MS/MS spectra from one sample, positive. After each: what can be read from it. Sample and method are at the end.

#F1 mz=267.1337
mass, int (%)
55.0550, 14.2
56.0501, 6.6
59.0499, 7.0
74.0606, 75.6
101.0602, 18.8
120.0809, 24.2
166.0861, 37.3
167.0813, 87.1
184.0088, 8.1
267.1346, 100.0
C13H19N2O4+; most likely C13H18N2O4 as [M+H]+. No structure assigned. Class: Carboxylic acids and derivatives. Estimated probability 0.97. RT 0.9 min.
Annotated peaks: 267.1346 precursor; 167.0813 C8H11N2O2+; 166.0861 C9H12NO2+; 120.0809 C8H10N+; 101.0602 C5H9O2+; 74.0606 C3H8NO+; 59.0499 C3H7O+; 56.0501 C3H6N+; 55.0550 C4H7+
Structure candidates for C13H18N2O4 [M+H]+, most likely first: H-Thr-Phe-OH, CC(O)C(N)C(=O)NC(Cc1ccccc1)C(=O)O (0.30); something else (0.70)

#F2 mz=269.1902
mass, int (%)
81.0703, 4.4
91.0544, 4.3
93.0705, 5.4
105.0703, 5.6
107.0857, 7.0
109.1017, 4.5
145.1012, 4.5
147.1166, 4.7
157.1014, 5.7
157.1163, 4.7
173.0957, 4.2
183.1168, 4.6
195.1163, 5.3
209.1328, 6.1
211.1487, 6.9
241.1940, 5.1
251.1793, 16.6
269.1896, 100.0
The ion is C19H25O+. Class: Steroids and steroid derivatives. Estimated probability 1.00. RT 2.6 min.
Annotated peaks: 269.1896 precursor; 251.1793 C19H23+ loss of H2O; 211.1487 C16H19+ loss of C3H6O; 209.1328 C16H17+ loss of C3H8O; 195.1163 C15H15+ loss of C4H10O; 183.1168 C14H15+ loss of C5H10O; 173.0957 C12H13O+ loss of C7H12; 157.1014 C12H13+; 147.1166 C11H15+; 145.1012 C11H13+; 109.1017 C8H13+; 107.0857 C8H11+; 105.0703 C8H9+; 93.0705 C7H9+; 91.0544 C7H7+; 81.0703 C6H9+

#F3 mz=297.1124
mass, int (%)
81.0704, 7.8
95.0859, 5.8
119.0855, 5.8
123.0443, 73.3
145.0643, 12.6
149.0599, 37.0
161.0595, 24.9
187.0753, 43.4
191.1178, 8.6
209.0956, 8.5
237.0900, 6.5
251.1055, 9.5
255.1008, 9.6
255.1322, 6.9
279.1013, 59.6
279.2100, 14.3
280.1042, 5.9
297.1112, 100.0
The ion is C18H17O4+. Estimated probability 0.99. RT 2.6 min.
Annotated peaks: 297.1112 precursor; 279.1013 C18H15O3+ loss of H2O; 209.0956 C15H13O+ loss of C3H4O3; 187.0753 C12H11O2+; 161.0595 C10H9O2+; 149.0599 C9H9O2+; 145.0643 C10H9O+; 123.0443 C7H7O2+; 119.0855 C9H11+; 95.0859 C7H11+; 81.0704 C6H9+

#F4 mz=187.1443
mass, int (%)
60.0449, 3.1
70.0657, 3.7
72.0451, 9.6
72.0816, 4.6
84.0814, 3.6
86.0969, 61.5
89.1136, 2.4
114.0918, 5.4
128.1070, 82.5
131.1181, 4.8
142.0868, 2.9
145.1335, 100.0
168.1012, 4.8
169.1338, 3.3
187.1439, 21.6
Neutral formula C9H18N2O2 ([M+H]+); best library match N-(5-acetamidopentyl)acetamide, SMILES CC(=O)NCCCCCNC(C)=O. Class: Organic acids and derivatives / Carboxylic acids and derivatives. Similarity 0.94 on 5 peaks. RT 0.7 min.
Annotated peaks: 187.1439 precursor; 169.1338 C9H17N2O+ loss of H2O; 145.1335 C7H17N2O+ loss of C2H2O; 128.1070 C7H14NO+ loss of C2H5NO; 86.0969 C5H12N+; 72.0451 C3H6NO+; 60.0449 C2H6NO+

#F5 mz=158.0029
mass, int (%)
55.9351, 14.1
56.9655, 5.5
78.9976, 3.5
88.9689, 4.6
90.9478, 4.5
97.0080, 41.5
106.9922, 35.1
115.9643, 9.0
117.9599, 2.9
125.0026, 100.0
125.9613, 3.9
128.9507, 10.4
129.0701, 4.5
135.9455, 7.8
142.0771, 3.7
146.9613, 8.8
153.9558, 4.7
No annotation. RT 2.5 min.

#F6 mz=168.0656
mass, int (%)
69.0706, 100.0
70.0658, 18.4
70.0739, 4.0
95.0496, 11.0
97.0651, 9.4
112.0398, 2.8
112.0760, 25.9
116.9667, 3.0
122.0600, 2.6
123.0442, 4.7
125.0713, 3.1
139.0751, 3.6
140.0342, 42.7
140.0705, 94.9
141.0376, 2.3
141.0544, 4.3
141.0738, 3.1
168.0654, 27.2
The ion is C8H10NO3+. Estimated probability 0.99. RT 0.6 min.
Annotated peaks: 168.0654 precursor; 141.0544 C7H9O3+ loss of HCN; 140.0705 C7H10NO2+ loss of CO; 140.0342 C6H6NO3+ loss of C2H4; 123.0442 C7H7O2+ loss of CH3NO; 112.0760 C6H10NO+ loss of C2O2; 97.0651 C6H9O+ loss of C2HNO2; 95.0496 C6H7O+ loss of C2H3NO2; 70.0658 C4H8N+ loss of C4H2O3; 69.0706 C5H9+ loss of C3HNO3

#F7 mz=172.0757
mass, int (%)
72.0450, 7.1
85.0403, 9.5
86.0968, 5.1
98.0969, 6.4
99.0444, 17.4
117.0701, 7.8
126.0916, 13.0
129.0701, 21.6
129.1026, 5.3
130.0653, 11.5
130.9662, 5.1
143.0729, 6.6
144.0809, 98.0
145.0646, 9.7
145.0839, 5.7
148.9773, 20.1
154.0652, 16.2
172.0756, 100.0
The ion is C11H10NO+. Estimated probability 0.98. RT 0.6 min.
Annotated peaks: 172.0756 precursor; 154.0652 C11H8N+ loss of H2O; 145.0646 C10H9O+ loss of HCN; 144.0809 C10H10N+ loss of CO; 130.0653 C9H8N+ loss of C2H2O; 129.0701 C10H9+ loss of HNCO; 117.0701 C9H9+ loss of C2HNO; 72.0450 C3H6NO+

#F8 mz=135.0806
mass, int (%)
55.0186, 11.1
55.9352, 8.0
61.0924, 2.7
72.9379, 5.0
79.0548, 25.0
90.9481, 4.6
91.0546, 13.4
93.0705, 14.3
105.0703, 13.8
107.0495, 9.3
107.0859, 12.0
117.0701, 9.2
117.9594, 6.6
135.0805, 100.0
The ion is C9H11O+. Estimated probability 1.00. RT 2.0 min.
Annotated peaks: 135.0805 precursor; 117.0701 C9H9+ loss of H2O; 107.0859 C8H11+ loss of CO; 107.0495 C7H7O+ loss of C2H4; 105.0703 C8H9+ loss of CH2O; 93.0705 C7H9+ loss of C2H2O; 91.0546 C7H7+ loss of C2H4O; 79.0548 C6H7+ loss of C3H4O; 55.0186 C3H3O+ loss of C6H8
Structure candidates for C9H12O2 [M+H-H2O]+, most likely first: 3a-hydroxy-5,6,7,7a-tetrahydro-4H-inden-1-one, O=C1C=CC2(O)CCCCC12 (0.05); 7-hydroxy-3a,4,5,6,7,7a-hexahydroinden-1-one, O=C1C=CC2CCCC(O)C12 (0.03); 3-(cyclohexen-1-yl)prop-2-enoic acid, O=C(O)C=CC1=CCCCC1 (0.03); something else (0.89)

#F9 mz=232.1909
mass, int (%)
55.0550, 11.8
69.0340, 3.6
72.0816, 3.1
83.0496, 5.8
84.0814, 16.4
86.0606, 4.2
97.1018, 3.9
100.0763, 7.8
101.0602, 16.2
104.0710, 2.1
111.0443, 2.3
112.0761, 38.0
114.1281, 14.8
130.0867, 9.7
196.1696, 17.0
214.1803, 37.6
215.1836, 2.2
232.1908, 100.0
C12H26NO3+; most likely C12H25NO3 as [M+H]+. No structure assigned. Estimated probability 0.98. RT 2.7 min.
Annotated peaks: 232.1908 precursor; 214.1803 C12H24NO2+ loss of H2O; 196.1696 C12H22NO+ loss of 2 H2O; 130.0867 C6H12NO2+; 114.1281 C7H16N+; 112.0761 C6H10NO+; 111.0443 C6H7O2+; 104.0710 C4H10NO2+; 101.0602 C5H9O2+; 100.0763 C5H10NO+; 97.1018 C7H13+; 86.0606 C4H8NO+; 84.0814 C5H10N+; 83.0496 C5H7O+; 72.0816 C4H10N+; 69.0340 C4H5O+; 55.0550 C4H7+

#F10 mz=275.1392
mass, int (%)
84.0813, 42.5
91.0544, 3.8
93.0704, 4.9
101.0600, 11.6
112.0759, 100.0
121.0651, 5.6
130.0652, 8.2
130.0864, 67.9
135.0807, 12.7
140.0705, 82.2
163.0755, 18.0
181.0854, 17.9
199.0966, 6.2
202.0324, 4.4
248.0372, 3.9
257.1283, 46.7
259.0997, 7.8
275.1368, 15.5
C15H19N2O3+; most likely C15H18N2O3 as [M+H]+. No structure assigned. Estimated probability 0.94. RT 2.4 min.
Annotated peaks: 275.1368 precursor; 257.1283 C15H17N2O2+ loss of H2O; 181.0854 C10H13O3+ loss of C5H6N2; 163.0755 C10H11O2+; 140.0705 C7H10NO2+; 135.0807 C9H11O+; 130.0864 C6H12NO2+; 130.0652 C9H8N+; 121.0651 C8H9O+; 112.0759 C6H10NO+; 101.0600 C5H9O2+; 93.0704 C7H9+; 84.0813 C5H10N+
Structure candidates for C15H18N2O3 [M+H]+, most likely first: O=C(O)CCCCNCC(=O)c1c[nH]c2ccccc12 (in silico) (0.10); something else (0.90)

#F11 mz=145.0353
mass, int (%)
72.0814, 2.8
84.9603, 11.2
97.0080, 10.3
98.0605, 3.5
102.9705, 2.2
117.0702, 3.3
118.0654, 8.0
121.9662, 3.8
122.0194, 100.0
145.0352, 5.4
Unknown. RT 1.0 min.

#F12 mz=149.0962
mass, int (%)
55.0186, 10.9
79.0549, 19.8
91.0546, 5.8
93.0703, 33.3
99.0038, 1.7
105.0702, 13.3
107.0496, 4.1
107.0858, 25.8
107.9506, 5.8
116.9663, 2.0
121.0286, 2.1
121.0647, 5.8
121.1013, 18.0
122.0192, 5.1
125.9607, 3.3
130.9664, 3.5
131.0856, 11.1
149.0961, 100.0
The ion is C10H13O+. Estimated probability 1.00. RT 2.5 min.
Annotated peaks: 149.0961 precursor; 131.0856 C10H11+ loss of H2O; 121.1013 C9H13+ loss of CO; 121.0647 C8H9O+ loss of C2H4; 107.0858 C8H11+ loss of C2H2O; 107.0496 C7H7O+ loss of C3H6; 105.0702 C8H9+ loss of C2H4O; 93.0703 C7H9+ loss of C3H4O; 91.0546 C7H7+ loss of C3H6O; 79.0549 C6H7+ loss of C4H6O; 55.0186 C3H3O+ loss of C7H10

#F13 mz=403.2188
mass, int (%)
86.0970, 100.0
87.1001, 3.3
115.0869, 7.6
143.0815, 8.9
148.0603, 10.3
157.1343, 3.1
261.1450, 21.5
C17H31N4O7+; most likely C17H30N4O7 as [M+H]+. No structure assigned. Class: Polypeptides. Estimated probability 0.99. RT 0.6 min.
Annotated peaks: 261.1450 C11H21N2O5+; 148.0603 C5H10NO4+; 143.0815 C6H11N2O2+; 115.0869 C5H11N2O+; 86.0970 C5H12N+

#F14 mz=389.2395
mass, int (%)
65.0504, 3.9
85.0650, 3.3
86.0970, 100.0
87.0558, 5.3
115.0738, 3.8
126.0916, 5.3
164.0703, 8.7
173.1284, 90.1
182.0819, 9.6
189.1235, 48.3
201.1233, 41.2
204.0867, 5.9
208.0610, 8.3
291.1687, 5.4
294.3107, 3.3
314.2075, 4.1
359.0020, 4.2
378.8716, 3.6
C17H33N4O6+; most likely C17H32N4O6 as [M+H]+. No structure assigned. Class: Polypeptides. Estimated probability 0.96. RT 2.5 min.
Annotated peaks: 314.2075 C15H28N3O4+ loss of C2H5NO2; 208.0610 C10H10NO4+; 204.0867 C8H14NO5+; 201.1233 C9H17N2O3+; 189.1235 C8H17N2O3+; 182.0819 C9H12NO3+; 173.1284 C8H17N2O2+; 164.0703 C9H10NO2+; 126.0916 C7H12NO+; 87.0558 C3H7N2O+; 86.0970 C5H12N+
Structure candidates for C17H32N4O6 [M+H]+, most likely first: CC(C)CC(NC(=O)C(N)CO)C(=O)NC(CC(C)C)C(=O)NCC(=O)O (in silico) (0.12); CCC(C)C(NC(=O)C(N)CO)C(=O)NC(CC(C)C)C(=O)NCC(=O)O (in silico) (0.03); something else (0.85)

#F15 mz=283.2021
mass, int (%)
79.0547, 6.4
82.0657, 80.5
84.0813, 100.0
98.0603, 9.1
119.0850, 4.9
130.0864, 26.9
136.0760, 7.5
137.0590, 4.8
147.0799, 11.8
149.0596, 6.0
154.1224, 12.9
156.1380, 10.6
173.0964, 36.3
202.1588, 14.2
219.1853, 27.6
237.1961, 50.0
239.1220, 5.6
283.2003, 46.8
The ion is C15H27N2O3+. Class: Carboxylic acids and derivatives. Estimated probability 0.96. RT 2.6 min.
Annotated peaks: 283.2003 precursor; 237.1961 C14H25N2O+ loss of CH2O2; 219.1853 C14H23N2+ loss of CH2O2 + H2O; 202.1588 C14H20N+ loss of CH7NO3; 173.0964 C12H13O+; 156.1380 C9H18NO+; 154.1224 C9H16NO+; 149.0596 C9H9O2+; 147.0799 C10H11O+; 136.0760 C8H10NO+; 130.0864 C6H12NO2+; 119.0850 C9H11+; 98.0603 C5H8NO+; 84.0813 C5H10N+; 82.0657 C5H8N+; 79.0547 C6H7+

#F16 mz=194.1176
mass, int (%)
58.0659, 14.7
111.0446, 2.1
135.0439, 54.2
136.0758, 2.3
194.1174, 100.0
C11H16NO2+; most likely C11H15NO2 as [M+H]+. No structure assigned. Estimated probability 0.93. RT 1.6 min.
Annotated peaks: 194.1174 precursor; 136.0758 C8H10NO+ loss of C3H6O; 135.0439 C8H7O2+ loss of C3H9N; 58.0659 C3H8N+
Structure candidates for C11H15NO2 [M+H]+, most likely first: 1,3-Benzodioxolylbutanamine, CCC(N)Cc1ccc2c(c1)OCO2 (0.15); 3-[[ethyl(methyl)amino]methyl]benzoic acid, CCN(C)Cc1cccc(C(=O)O)c1 (0.05); something else (0.80)

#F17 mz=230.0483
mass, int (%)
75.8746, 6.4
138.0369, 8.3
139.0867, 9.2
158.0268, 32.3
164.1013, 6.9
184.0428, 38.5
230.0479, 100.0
Ion C9H12NO4S+; neutral C9H11NO4S, RDBE 5; structure open. RT 1.3 min.
Annotated peaks: 230.0479 precursor; 184.0428 C8H10NO2S+ loss of CH2O2; 158.0268 C6H8NO2S+ loss of C3H4O2; 138.0369 C7H8NS+ loss of C2H4O4

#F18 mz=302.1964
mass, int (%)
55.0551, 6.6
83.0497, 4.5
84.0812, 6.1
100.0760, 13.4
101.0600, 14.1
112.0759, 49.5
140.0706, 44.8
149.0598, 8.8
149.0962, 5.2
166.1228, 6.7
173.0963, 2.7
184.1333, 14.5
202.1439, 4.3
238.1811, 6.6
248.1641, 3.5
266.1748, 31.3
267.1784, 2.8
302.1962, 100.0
C15H28NO5+; most likely C15H27NO5 as [M+H]+. No structure assigned. Estimated probability 0.91. RT 2.6 min.
Annotated peaks: 302.1962 precursor; 266.1748 C15H24NO3+ loss of 2 H2O; 248.1641 C15H22NO2+ loss of 3 H2O; 238.1811 C14H24NO2+ loss of CH2O2 + H2O; 202.1439 C10H20NO3+; 184.1333 C10H18NO2+; 173.0963 C12H13O+; 166.1228 C10H16NO+; 149.0962 C10H13O+; 149.0598 C9H9O2+; 140.0706 C7H10NO2+; 112.0759 C6H10NO+; 101.0600 C5H9O2+; 100.0760 C5H10NO+; 84.0812 C5H10N+; 83.0497 C5H7O+; 55.0551 C4H7+

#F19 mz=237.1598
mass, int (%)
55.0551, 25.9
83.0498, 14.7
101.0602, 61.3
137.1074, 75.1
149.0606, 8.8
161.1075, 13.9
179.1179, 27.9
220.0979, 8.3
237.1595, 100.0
The ion is C13H21N2O2+. Estimated probability 0.98. RT 0.7 min.
Annotated peaks: 237.1595 precursor; 179.1179 C10H15N2O+ loss of C3H6O; 161.1075 C10H13N2+ loss of C3H8O2; 149.0606 C9H9O2+ loss of C4H12N2; 137.1074 C8H13N2+; 101.0602 C5H9O2+; 83.0498 C5H7O+; 55.0551 C4H7+

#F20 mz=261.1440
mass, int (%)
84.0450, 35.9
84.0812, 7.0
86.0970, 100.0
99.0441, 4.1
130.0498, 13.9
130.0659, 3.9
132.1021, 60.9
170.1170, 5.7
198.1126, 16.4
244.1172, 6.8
Putatively gamma-Glutamylleucine (C11H20N2O5, [M+H]+): C(=O)(O)C(N)CCC(=O)NC(CC(C)C)C(=O)O No standard was run, so an isomer is possible. Compound class: Organic acids and derivatives / Carboxylic acids and derivatives. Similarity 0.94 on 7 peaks. RT 0.8 min.
Annotated peaks: 198.1126 C10H16NO3+ loss of CH5NO2; 170.1170 C9H16NO2+ loss of C2H5NO3; 132.1021 C6H14NO2+; 130.0498 C5H8NO3+; 86.0970 C5H12N+; 84.0450 C4H6NO+

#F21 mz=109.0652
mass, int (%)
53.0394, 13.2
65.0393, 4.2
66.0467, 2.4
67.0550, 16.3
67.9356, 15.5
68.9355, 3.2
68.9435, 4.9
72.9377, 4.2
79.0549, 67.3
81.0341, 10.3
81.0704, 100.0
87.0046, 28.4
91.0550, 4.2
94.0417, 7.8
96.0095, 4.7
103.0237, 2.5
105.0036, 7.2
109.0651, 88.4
The ion is C7H9O+. Estimated probability 1.00. RT 2.1 min.
Annotated peaks: 109.0651 precursor; 91.0550 C7H7+ loss of H2O; 81.0704 C6H9+ loss of CO; 81.0341 C5H5O+ loss of C2H4; 79.0549 C6H7+ loss of CH2O; 67.0550 C5H7+ loss of C2H2O; 65.0393 C5H5+ loss of C2H4O; 53.0394 C4H5+ loss of C3H4O

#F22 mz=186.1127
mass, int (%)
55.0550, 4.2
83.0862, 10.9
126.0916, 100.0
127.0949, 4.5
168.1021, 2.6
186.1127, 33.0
The ion is C9H16NO3+. Estimated probability 0.99. RT 2.7 min.
Annotated peaks: 186.1127 precursor; 126.0916 C7H12NO+ loss of C2H4O2; 83.0862 C6H11+; 55.0550 C4H7+

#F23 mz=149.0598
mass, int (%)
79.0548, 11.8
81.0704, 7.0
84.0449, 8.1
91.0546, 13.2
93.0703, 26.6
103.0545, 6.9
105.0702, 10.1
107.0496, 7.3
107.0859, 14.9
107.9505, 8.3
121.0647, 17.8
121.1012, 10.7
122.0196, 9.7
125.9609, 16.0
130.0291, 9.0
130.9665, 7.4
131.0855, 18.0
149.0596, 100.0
The ion is C9H9O2+. Estimated probability 1.00. RT 2.6 min.
Annotated peaks: 149.0596 precursor; 121.0647 C8H9O+ loss of CO; 107.0496 C7H7O+ loss of C2H2O; 105.0702 C8H9+ loss of CO2; 103.0545 C8H7+ loss of CH2O2; 93.0703 C7H9+ loss of C2O2; 91.0546 C7H7+ loss of C2H2O2; 79.0548 C6H7+ loss of C3H2O2

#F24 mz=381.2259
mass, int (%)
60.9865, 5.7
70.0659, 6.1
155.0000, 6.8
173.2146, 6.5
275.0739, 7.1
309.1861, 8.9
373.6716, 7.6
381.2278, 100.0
Unassigned. RT 2.4 min.

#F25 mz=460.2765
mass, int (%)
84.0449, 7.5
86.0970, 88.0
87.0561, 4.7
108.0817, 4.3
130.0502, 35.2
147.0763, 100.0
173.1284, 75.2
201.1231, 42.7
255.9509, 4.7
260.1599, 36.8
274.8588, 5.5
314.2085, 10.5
C20H38N5O7+; most likely C20H37N5O7 as [M+H]+. No structure assigned. Estimated probability 1.00. RT 2.4 min.
Annotated peaks: 314.2085 C15H28N3O4+; 201.1231 C9H17N2O3+; 173.1284 C8H17N2O2+; 147.0763 C5H11N2O3+; 130.0502 C5H8NO3+; 108.0817 C7H10N+; 87.0561 C3H7N2O+; 86.0970 C5H12N+; 84.0449 C4H6NO+

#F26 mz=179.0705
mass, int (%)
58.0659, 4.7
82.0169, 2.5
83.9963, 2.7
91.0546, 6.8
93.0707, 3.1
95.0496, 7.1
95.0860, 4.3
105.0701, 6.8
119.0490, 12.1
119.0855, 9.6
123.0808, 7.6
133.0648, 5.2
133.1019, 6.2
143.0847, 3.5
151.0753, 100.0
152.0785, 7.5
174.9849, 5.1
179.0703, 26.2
The ion is C10H11O3+. Estimated probability 1.00. RT 2.2 min.
Annotated peaks: 179.0703 precursor; 151.0753 C9H11O2+ loss of CO; 133.0648 C9H9O+ loss of CH2O2; 123.0808 C8H11O+ loss of C2O2; 119.0490 C8H7O+ loss of C2H4O2; 105.0701 C8H9+ loss of C2H2O3; 95.0860 C7H11+ loss of C3O3; 95.0496 C6H7O+ loss of C4H4O2; 91.0546 C7H7+ loss of C3H4O3

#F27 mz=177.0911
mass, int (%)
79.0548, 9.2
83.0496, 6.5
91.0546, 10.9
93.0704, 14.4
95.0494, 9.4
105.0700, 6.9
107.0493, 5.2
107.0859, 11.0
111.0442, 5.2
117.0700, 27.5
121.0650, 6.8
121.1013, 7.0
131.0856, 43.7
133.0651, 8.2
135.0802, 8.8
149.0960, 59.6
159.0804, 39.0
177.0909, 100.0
The ion is C11H13O2+. Estimated probability 1.00. RT 2.6 min.
Annotated peaks: 177.0909 precursor; 159.0804 C11H11O+ loss of H2O; 149.0960 C10H13O+ loss of CO; 135.0802 C9H11O+ loss of C2H2O; 133.0651 C9H9O+ loss of C2H4O; 131.0856 C10H11+ loss of CH2O2; 121.1013 C9H13+ loss of C2O2; 121.0650 C8H9O+ loss of C3H4O; 117.0700 C9H9+ loss of C2H4O2; 111.0442 C6H7O2+ loss of C5H6; 107.0859 C8H11+ loss of C3H2O2; 107.0493 C7H7O+ loss of C4H6O; 105.0700 C8H9+ loss of C3H4O2; 95.0494 C6H7O+ loss of C5H6O; 93.0704 C7H9+ loss of C4H4O2; 91.0546 C7H7+ loss of C4H6O2; 83.0496 C5H7O+ loss of C6H6O; 79.0548 C6H7+ loss of C5H6O2

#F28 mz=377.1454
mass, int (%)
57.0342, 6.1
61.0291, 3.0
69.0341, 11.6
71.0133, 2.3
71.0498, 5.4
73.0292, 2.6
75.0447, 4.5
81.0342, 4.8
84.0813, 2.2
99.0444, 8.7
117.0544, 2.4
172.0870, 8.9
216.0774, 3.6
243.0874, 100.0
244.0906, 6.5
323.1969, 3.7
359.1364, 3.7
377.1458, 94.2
Neutral formula C17H20N4O6 ([M+H]+); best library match Riboflavin, SMILES C(C(O)C(O)C(O)CO)n1c2nc(=O)nc(O)c-2nc2cc(C)c(C)cc21. Compound class: Organoheterocyclic compounds > Pteridines and derivatives. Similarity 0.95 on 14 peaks. RT 2.5 min.
Annotated peaks: 377.1458 precursor; 359.1364 C17H19N4O5+ loss of H2O; 216.0774 C11H10N3O2+; 172.0870 C10H10N3+; 117.0544 C5H9O3+; 99.0444 C5H7O2+; 81.0342 C5H5O+; 75.0447 C3H7O2+; 73.0292 C3H5O2+; 71.0498 C4H7O+; 71.0133 C3H3O2+; 69.0341 C4H5O+; 61.0291 C2H5O2+; 57.0342 C3H5O+

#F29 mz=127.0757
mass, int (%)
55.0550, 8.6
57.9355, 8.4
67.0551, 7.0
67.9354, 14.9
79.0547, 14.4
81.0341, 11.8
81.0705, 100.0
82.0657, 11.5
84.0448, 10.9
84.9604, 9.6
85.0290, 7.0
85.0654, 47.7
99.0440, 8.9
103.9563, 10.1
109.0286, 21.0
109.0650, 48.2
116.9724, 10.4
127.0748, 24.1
C7H11O2+; most likely C7H10O2 as [M+H]+. No structure assigned. Estimated probability 0.96. RT 2.1 min.
Annotated peaks: 127.0748 precursor; 109.0650 C7H9O+ loss of H2O; 99.0440 C5H7O2+ loss of C2H4; 85.0654 C5H9O+ loss of C2H2O; 85.0290 C4H5O2+ loss of C3H6; 81.0705 C6H9+ loss of CH2O2; 81.0341 C5H5O+ loss of C2H6O; 79.0547 C6H7+ loss of CH4O2; 67.0551 C5H7+ loss of C2H4O2; 55.0550 C4H7+ loss of C3H4O2

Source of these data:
Sample origin: Rattus norvegicus
Mass spectrometer: Q Exactive
Treatment: prebiotic diet (GOS and polydextrose)
Method: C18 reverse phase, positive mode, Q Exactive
Extract: methanol-water methanol-water (1:1)
Strain: Sprague Dawley
Material: feces
Latitude and longitude as deposited: 42.06 N, 87.67 W
Time: time point 2
Study: ONR Primary - Stool and Plasma
